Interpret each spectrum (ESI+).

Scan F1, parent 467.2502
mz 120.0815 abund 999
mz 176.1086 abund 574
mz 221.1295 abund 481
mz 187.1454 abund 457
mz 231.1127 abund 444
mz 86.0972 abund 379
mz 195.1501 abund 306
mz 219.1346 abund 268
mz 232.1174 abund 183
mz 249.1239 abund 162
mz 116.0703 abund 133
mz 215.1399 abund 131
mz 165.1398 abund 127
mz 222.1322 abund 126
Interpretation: Ion C22H35N4O7+, likely [M+H]+ of C22H34N4O7; structure open. Class: Polypeptides. Confidence 0.97. Observed at 3.1 min.
Assigned peaks: 86.0972 C5H12N+; 116.0703 C5H10NO2+; 120.0815 C8H10N+; 165.1398 C10H17N2+; 176.1086 C11H14NO+; 187.1454 C9H19N2O2+; 195.1501 C11H19N2O+; 215.1399 C10H19N2O3+; 219.1346 C9H19N2O4+; 221.1295 C12H17N2O2+; 231.1127 C13H15N2O2+; 249.1239 C13H17N2O3+
Ranked candidates for C22H34N4O7 [M+H]+: CC(C)CC(NC(=O)C(NC(=O)C(N)Cc1ccccc1)C(C)O)C(=O)NC(CO)C(=O)O (in silico) (16%); CCC(C)C(NC(=O)C(NC(=O)C(N)Cc1ccccc1)C(C)O)C(=O)NC(CO)C(=O)O (in silico) (7%); not listed (77%)

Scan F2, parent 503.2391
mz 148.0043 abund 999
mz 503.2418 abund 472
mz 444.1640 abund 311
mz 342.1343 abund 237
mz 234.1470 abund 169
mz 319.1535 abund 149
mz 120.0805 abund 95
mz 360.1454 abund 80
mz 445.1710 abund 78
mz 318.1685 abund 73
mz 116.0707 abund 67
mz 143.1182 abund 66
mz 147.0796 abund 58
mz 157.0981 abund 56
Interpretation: Ion C21H40N2NaO8S+, likely [M+Na]+ of C21H40N2O8S; structure open. Confidence 0.93. Observed at 3.7 min.
Assigned peaks: 116.0707 C5H10NO2+; 120.0805 C8H10N+; 143.1182 C7H15N2O+; 147.0796 C8H12NaO+; 157.0981 C7H13N2O2+; 234.1470 C12H21NNaO2+; 342.1343 C14H25NNaO5S+; 360.1454 C14H27NNaO6S+; 503.2418 C21H40N2NaO8S+ (precursor)
Ranked candidates for C21H40N2O8S [M+Na]+: C[N+](C)(C)CC(CC(=O)[O-])OC(=O)CCCCCCCCCCC(=O)NCCS(=O)(=O)O (in silico) (22%); not listed (78%)

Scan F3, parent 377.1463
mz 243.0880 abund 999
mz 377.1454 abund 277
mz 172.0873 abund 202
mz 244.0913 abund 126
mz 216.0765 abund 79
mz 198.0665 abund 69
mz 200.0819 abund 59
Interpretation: C17H20N4O6, [M+H]+: Riboflavin or an isomer (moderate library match). Cc1cc2nc3c(=O)[nH]c(=O)nc-3n(CC(O)C(O)C(O)CO)c2cc1C. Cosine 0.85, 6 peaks. Observed at 3.0 min.
Assigned peaks: 172.0873 C10H10N3+; 198.0665 C11H8N3O+; 200.0819 C11H10N3O+; 377.1454 C17H21N4O6+ (precursor)

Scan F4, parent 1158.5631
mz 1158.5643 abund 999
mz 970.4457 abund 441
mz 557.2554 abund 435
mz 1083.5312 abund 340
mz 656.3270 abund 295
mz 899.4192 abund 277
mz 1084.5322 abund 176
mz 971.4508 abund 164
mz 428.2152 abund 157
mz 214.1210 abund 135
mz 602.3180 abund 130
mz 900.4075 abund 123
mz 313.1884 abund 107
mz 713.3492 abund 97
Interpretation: No confident match or formula. Observed at 3.4 min.

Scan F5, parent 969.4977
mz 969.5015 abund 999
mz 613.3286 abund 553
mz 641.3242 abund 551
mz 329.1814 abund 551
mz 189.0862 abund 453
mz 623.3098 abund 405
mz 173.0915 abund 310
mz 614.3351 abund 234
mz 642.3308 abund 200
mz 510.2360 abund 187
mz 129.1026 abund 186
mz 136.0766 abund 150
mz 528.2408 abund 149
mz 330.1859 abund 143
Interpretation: Not annotated. Observed at 3.6 min.

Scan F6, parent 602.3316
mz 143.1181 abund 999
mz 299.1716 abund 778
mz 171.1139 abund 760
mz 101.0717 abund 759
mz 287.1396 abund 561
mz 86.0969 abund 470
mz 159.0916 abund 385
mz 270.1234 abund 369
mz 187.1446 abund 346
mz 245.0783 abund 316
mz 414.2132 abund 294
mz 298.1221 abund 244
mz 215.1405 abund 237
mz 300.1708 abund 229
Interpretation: Ion C29H44N7O7+, likely [M+H]+ of C29H43N7O7; structure open. Confidence 0.98. Observed at 3.8 min.
Assigned peaks: 86.0969 C5H12N+; 101.0717 C4H9N2O+; 143.1181 C7H15N2O+; 159.0916 C10H11N2+; 171.1139 C8H15N2O2+; 187.1446 C9H19N2O2+; 215.1405 C10H19N2O3+; 287.1396 C16H19N2O3+; 299.1716 C13H23N4O4+
Ranked candidates for C29H43N7O7 [M+H]+: CC(C)CC(NC(=O)CN)C(=O)NC(CCC(N)=O)C(=O)NC(Cc1c[nH]c2ccccc12)C(=O)NC(C(=O)O)C(C)C (in silico) (7%); CCC(C)C(NC(=O)CN)C(=O)NC(CCC(N)=O)C(=O)NC(Cc1c[nH]c2ccccc12)C(=O)NC(C(=O)O)C(C)C (in silico) (5%); not listed (88%)

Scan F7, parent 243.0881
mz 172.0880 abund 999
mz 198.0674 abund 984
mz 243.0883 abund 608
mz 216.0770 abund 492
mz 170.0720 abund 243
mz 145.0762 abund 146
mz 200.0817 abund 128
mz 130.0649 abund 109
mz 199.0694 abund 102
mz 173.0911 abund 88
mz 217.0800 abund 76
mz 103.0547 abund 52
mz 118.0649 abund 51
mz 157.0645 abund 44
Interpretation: [M+H]+ of lumichrome (C12H10N4O2); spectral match. Cc1cc2nc3nc(O)nc(O)c3nc2cc1C. Observed at 3.7 min.
Assigned peaks: 103.0547 C8H7+; 118.0649 C8H8N+; 130.0649 C9H8N+; 145.0762 C9H9N2+ (C3H2N2O2 lost); 170.0720 C10H8N3+ (C2H3NO2 lost); 172.0880 C10H10N3+ (C2HNO2 lost); 198.0674 C11H8N3O+ (CH3NO lost); 200.0817 C11H10N3O+ (HNCO lost); 216.0770 C11H10N3O2+ (HCN lost); 243.0883 C12H11N4O2+ (precursor)

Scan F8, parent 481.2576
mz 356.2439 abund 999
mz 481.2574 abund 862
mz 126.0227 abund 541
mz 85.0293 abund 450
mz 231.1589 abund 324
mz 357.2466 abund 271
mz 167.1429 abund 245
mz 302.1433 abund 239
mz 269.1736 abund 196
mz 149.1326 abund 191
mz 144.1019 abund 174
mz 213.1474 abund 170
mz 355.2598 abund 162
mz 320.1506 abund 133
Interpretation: Ion C21H41N2O8S+, likely [M+H]+ of C21H40N2O8S; structure open. Class: Fatty Acyls. Confidence 0.96. Observed at 3.7 min.
Assigned peaks: 85.0293 C4H5O2+; 126.0227 C2H8NO3S+; 144.1019 C7H14NO2+; 149.1326 C11H17+; 167.1429 C11H19O+; 231.1589 C12H23O4+; 269.1736 C10H25N2O6+; 302.1433 C14H24NO4S+; 355.2598 C19H35N2O4+; 356.2439 C19H34NO5+; 481.2574 C21H41N2O8S+ (precursor)
Ranked candidates for C21H40N2O8S [M+H]+: C[N+](C)(C)CC(CC(=O)[O-])OC(=O)CCCCCCCCCCC(=O)NCCS(=O)(=O)O (in silico) (22%); not listed (78%)

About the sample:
Species: Acinonyx jubatus
Instrument: maXis
Material: feces
Treatment: pre-transition diet
Health: healthy
Title: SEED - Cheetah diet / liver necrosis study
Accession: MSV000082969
